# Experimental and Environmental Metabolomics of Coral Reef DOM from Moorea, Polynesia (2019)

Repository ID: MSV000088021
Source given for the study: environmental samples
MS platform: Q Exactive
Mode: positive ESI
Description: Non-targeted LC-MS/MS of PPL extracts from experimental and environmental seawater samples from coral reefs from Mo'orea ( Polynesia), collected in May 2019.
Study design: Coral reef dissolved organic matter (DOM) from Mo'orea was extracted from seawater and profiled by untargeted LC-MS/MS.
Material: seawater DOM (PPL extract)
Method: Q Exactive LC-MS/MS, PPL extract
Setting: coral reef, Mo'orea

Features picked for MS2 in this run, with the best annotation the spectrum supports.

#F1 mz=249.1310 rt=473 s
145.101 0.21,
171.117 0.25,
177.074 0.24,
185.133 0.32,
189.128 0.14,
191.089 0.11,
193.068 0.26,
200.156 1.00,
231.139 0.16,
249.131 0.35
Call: Peaks explained: 193.068 C11H13OS+, 185.133 C14H17+, 177.074 C11H13S+, 171.117 C13H15+. Best ion formula, uncertain: C15H21OS+. Confidence 0.89.

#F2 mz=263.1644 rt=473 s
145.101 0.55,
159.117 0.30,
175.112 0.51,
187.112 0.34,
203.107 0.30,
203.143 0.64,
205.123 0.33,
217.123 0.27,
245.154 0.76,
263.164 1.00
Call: Peaks explained: 245.154 C16H21O2+, 203.143 C14H19O+, 145.101 C11H13+. The ion is C16H23O3+. Confidence 1.00.

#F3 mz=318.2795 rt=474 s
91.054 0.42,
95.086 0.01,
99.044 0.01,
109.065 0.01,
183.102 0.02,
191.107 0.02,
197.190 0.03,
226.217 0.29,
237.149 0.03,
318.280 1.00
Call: C21H36NO+; most likely C21H36NO as [M]+. No structure assigned. Confidence 0.91.
Chance of each structure for C21H36NO [M]+: CC(=O)CCCCCCCCCC[N+](C)(C)Cc1ccccc1 (in silico), p=0.18; something else, p=0.82

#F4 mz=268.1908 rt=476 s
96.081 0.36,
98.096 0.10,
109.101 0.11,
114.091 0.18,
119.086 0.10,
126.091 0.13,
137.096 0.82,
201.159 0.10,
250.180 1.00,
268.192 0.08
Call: Assigned ions: 250.180 C15H24NO2+, 137.096 C9H13O+, 114.091 C6H12NO+, 96.081 C6H10N+. The ion is C15H26NO3+. Confidence 1.00.
Chance of each structure for C15H25NO3 [M+H]+: 2-[1-[(2-oxoazepan-1-yl)methyl]cyclohexyl]acetic acid, O=C(O)CC1(CN2CCCCCC2=O)CCCCC1, p=0.25; something else, p=0.75

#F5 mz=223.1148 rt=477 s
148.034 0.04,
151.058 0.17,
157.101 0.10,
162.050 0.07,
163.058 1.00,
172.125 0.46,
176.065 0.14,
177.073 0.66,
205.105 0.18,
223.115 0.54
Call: Peaks explained: 205.105 C13H17S+, 177.073 C11H13S+, 163.058 C10H11S+, 157.101 C12H13+, 151.058 C9H11S+. C13H19OS+; most likely C13H18OS as [M+H]+. No structure assigned. Confidence 0.92.

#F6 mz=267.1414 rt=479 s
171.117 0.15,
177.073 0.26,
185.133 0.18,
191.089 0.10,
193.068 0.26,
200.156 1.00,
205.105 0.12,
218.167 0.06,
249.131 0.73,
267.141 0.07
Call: Assigned ions: 249.131 C15H21OS+, 193.068 C11H13OS+, 177.073 C11H13S+. The ion is C15H23O2S+. Confidence 0.97.

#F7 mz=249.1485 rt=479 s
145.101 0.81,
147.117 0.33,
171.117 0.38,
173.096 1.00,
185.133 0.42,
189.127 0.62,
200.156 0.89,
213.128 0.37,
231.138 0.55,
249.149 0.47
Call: Peaks explained: 231.138 C15H19O2+, 189.127 C13H17O+, 173.096 C12H13O+, 145.101 C11H13+. The ion is C15H21O3+. Confidence 1.00.

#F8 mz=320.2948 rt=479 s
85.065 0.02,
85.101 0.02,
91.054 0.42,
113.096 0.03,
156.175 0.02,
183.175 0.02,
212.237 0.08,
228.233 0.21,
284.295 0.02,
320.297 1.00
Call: Unknown.

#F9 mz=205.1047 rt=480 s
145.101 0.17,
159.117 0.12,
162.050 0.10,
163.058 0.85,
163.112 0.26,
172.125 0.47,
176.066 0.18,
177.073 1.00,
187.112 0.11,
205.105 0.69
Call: Peaks explained: 177.073 C11H13S+, 163.058 C10H11S+, 159.117 C12H15+, 145.101 C11H13+. The ion is C13H17S+. Confidence 0.99.

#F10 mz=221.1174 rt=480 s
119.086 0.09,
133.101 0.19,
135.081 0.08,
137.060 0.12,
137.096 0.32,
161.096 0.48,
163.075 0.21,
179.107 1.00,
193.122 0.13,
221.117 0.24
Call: Fragment formulas: 179.107 C11H15O2+, 161.096 C11H13O+. C13H17O3+; most likely C13H16O3 as [M+H]+. No structure assigned. Confidence 0.77.
Chance of each structure for C13H16O3 [M+H]+: CC(=O)C=CC12OC1(C)C=CC(=O)C2(C)C, p=0.21; something else, p=0.79

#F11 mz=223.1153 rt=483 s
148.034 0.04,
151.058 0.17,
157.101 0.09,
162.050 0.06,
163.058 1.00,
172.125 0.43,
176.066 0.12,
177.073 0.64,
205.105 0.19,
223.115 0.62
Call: Assigned ions: 205.105 C13H17S+, 177.073 C11H13S+, 163.058 C10H11S+. The ion is C13H19OS+. Confidence 1.00.

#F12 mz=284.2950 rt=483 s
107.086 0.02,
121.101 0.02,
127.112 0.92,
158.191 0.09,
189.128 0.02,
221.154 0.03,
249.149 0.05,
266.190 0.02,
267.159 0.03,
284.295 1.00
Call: Main product ions: 158.191 C10H24N+, 127.112 C8H15O+. The ion is C18H38NO+. Confidence 0.99.

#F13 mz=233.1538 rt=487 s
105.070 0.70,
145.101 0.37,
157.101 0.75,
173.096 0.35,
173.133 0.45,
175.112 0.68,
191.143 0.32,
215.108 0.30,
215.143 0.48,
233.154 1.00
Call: Fragments: 215.143 C15H19O+, 175.112 C12H15O+, 173.133 C13H17+, 157.101 C12H13+, 145.101 C11H13+, 105.070 C8H9+. The ion is C15H21O2+. Confidence 1.00.

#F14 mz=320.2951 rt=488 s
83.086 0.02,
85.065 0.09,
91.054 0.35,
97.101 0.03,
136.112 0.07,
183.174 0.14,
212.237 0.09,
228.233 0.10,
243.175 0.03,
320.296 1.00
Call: Fragments: 183.174 C12H23O+, 91.054 C7H7+. The ion is C21H38NO+. Class: Benzene and substituted derivatives. Confidence 1.00.

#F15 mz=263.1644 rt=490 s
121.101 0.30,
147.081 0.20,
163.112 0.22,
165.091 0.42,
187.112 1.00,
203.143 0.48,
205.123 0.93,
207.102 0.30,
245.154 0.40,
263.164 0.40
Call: Fragments: 205.123 C13H17O2+, 187.112 C13H15O+. The ion is C16H23O3+. Confidence 1.00.

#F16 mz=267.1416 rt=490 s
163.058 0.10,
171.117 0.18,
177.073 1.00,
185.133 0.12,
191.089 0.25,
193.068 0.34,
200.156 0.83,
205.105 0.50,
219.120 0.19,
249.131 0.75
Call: Assigned ions: 249.131 C15H21OS+, 219.120 C14H19S+, 205.105 C13H17S+, 193.068 C11H13OS+, 191.089 C12H15S+, 177.073 C11H13S+. The ion is C15H23O2S+. Confidence 0.97.

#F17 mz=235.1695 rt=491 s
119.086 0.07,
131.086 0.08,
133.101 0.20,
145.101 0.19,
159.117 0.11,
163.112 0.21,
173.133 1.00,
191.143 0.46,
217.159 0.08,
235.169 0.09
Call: Fragments: 191.143 C13H19O+, 173.133 C13H17+, 163.112 C11H15O+, 159.117 C12H15+, 145.101 C11H13+, 133.101 C10H13+. The ion is C15H23O2+. Confidence 1.00.

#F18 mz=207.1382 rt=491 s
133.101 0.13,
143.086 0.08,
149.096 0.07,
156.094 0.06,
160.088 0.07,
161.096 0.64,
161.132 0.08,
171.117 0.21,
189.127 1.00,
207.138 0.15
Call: Fragments: 189.127 C13H17O+, 171.117 C13H15+, 161.096 C11H13O+. C13H19O2+; most likely C13H18O2 as [M+H]+. No structure assigned. Confidence 0.87.

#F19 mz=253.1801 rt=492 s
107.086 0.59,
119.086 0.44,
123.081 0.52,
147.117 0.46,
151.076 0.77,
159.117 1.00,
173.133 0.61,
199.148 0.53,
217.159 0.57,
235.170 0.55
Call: Fragment formulas: 235.170 C15H23O2+, 217.159 C15H21O+, 173.133 C13H17+, 159.117 C12H15+, 151.076 C9H11O2+, 107.086 C8H11+. C15H25O3+; most likely C15H24O3 as [M+H]+. No structure assigned. Confidence 0.81.

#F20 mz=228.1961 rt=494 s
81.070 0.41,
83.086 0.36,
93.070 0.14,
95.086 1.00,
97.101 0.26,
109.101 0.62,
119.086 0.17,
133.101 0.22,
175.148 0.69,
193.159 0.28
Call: Main product ions: 175.148 C13H19+, 95.086 C7H11+. The ion is C13H26NO2+. Confidence 1.00.
